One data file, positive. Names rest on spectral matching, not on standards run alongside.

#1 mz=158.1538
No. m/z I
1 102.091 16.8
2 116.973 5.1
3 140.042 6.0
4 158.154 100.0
Likely formula C9H19NO ([M+H]+, ion C9H20NO+). Observed at 4.5 min.
Fragment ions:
- m/z 102.091 C5H12NO+ (C4H8 lost)
- m/z 158.154 C9H20NO+ (precursor)

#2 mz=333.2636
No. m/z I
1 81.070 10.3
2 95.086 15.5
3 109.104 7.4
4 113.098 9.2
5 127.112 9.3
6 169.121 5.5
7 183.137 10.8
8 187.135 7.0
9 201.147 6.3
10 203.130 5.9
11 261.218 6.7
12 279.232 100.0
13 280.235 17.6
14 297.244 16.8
Likely formula C18H36O5 ([M+H]+, ion C18H37O5+). Class: Fatty Acyls. Observed at 4.9 min.
Fragment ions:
- m/z 81.070 C6H9+
- m/z 95.086 C7H11+
- m/z 127.112 C8H15O+
- m/z 169.121 C10H17O2+
- m/z 183.137 C11H19O2+
- m/z 201.147 C11H21O3+
- m/z 279.232 C18H31O2+ (3 H2O lost)
- m/z 297.244 C18H33O3+ (2 H2O lost)
Candidates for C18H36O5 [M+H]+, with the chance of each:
- 10,11,12-trihydroxyoctadecanoic acid, CCCCCCC(O)C(O)C(O)CCCCCCCCC(=O)O: 9%
- 9,11,12-trihydroxyoctadecanoic acid, CCCCCCC(O)C(O)CC(O)CCCCCCCC(=O)O: 4%
- 9,10,12-trihydroxyoctadecanoic acid, CCCCCCC(O)CC(O)C(O)CCCCCCCC(=O)O: 4%
- Isophloionolic acid, O=C(O)CCCCCCCC(O)C(O)CCCCCCCCO: 3%
- something else: 80%

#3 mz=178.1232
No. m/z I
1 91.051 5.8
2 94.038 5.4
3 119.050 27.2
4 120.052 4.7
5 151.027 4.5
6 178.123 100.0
Ion formula C11H16NO+; adduct and structure open. Observed at 7.0 min.
Fragment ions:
- m/z 119.050 C8H7O+ (C3H9N lost)
- m/z 178.123 C11H16NO+ (precursor)

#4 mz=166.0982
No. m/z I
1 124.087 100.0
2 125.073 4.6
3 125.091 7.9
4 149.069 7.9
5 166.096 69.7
Likely formula C8H11N3O ([M+H]+, ion C8H12N3O+). Class: Organonitrogen compounds. Observed at 7.3 min.
Fragment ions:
- m/z 124.087 C6H10N3+ (C2H2O lost)
- m/z 166.096 C8H12N3O+ (precursor)
Candidates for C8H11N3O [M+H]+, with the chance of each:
- N-(4,6-dimethylpyrimidin-2-yl)acetamide, CC(=O)Nc1nc(C)cc(C)n1: 5%
- N-(2,5-dimethylpyrimidin-4-yl)acetamide, CC(=O)Nc1nc(C)ncc1C (in silico): 5%
- something else: 90%

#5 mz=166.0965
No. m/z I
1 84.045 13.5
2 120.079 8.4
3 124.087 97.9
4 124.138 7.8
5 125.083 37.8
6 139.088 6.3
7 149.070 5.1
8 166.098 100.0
Likely formula C8H11N3O ([M+H]+, ion C8H12N3O+). Observed at 7.5 min.
Fragment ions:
- m/z 84.045 C4H6NO+ (C4H6N2 lost)
- m/z 124.087 C6H10N3+ (C2H2O lost)
- m/z 149.070 C8H9N2O+ (NH3 lost)
- m/z 166.098 C8H12N3O+ (precursor)

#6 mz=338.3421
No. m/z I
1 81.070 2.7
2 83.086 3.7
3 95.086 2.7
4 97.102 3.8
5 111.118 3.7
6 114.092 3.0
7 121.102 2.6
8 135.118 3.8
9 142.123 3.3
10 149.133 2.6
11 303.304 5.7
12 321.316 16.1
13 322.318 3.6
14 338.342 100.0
C22H43NO, seen as [M+H]+: FA 22:1 amide. (fatty acid amide). Observed at 8.4 min.
Fragment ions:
- m/z 81.070 C6H9+
- m/z 83.086 C6H11+
- m/z 95.086 C7H11+
- m/z 97.102 C7H13+
- m/z 114.092 C6H12NO+
- m/z 121.102 C9H13+
- m/z 135.118 C10H15+
- m/z 142.123 C8H16NO+
- m/z 149.133 C11H17+
- m/z 303.304 C22H39+ (H2O + NH3 lost)
- m/z 321.316 C22H41O+ (NH3 lost)
- m/z 338.342 C22H44NO+ (precursor)

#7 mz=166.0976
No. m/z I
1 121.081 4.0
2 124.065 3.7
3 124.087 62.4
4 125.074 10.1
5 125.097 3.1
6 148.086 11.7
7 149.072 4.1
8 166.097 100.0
Likely formula C8H11N3O ([M+H]+, ion C8H12N3O+). Class: Organonitrogen compounds. Observed at 8.4 min.
Fragment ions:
- m/z 124.087 C6H10N3+ (C2H2O lost)
- m/z 148.086 C8H10N3+ (H2O lost)
- m/z 166.097 C8H12N3O+ (precursor)
Candidates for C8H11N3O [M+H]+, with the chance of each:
- N-(4,6-dimethylpyrimidin-2-yl)acetamide, CC(=O)Nc1nc(C)cc(C)n1: 5%
- N-(2,5-dimethylpyrimidin-4-yl)acetamide, CC(=O)Nc1nc(C)ncc1C (in silico): 5%
- something else: 90%

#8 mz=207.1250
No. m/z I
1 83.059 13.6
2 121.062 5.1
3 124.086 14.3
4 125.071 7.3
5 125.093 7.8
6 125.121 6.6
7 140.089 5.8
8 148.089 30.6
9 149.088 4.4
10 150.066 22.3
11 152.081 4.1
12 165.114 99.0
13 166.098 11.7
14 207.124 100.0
Likely formula C10H14N4O ([M+H]+, ion C10H15N4O+). Observed at 9.0 min.
Fragment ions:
- m/z 124.086 C6H10N3+ (C4H5NO lost)
- m/z 125.071 C6H9N2O+ (C4H6N2 lost)
- m/z 150.066 C7H8N3O+ (C3H7N lost)
- m/z 152.081 C7H10N3O+ (C3H5N lost)
- m/z 165.114 C8H13N4+ (C2H2O lost)
- m/z 166.098 C8H12N3O+ (C2H3N lost)
- m/z 207.124 C10H15N4O+ (precursor)

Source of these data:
MS platform: maXis
Study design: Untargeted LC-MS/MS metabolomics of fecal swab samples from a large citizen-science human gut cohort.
This injection: run type: blank
Title: AmericanGut3K dataset
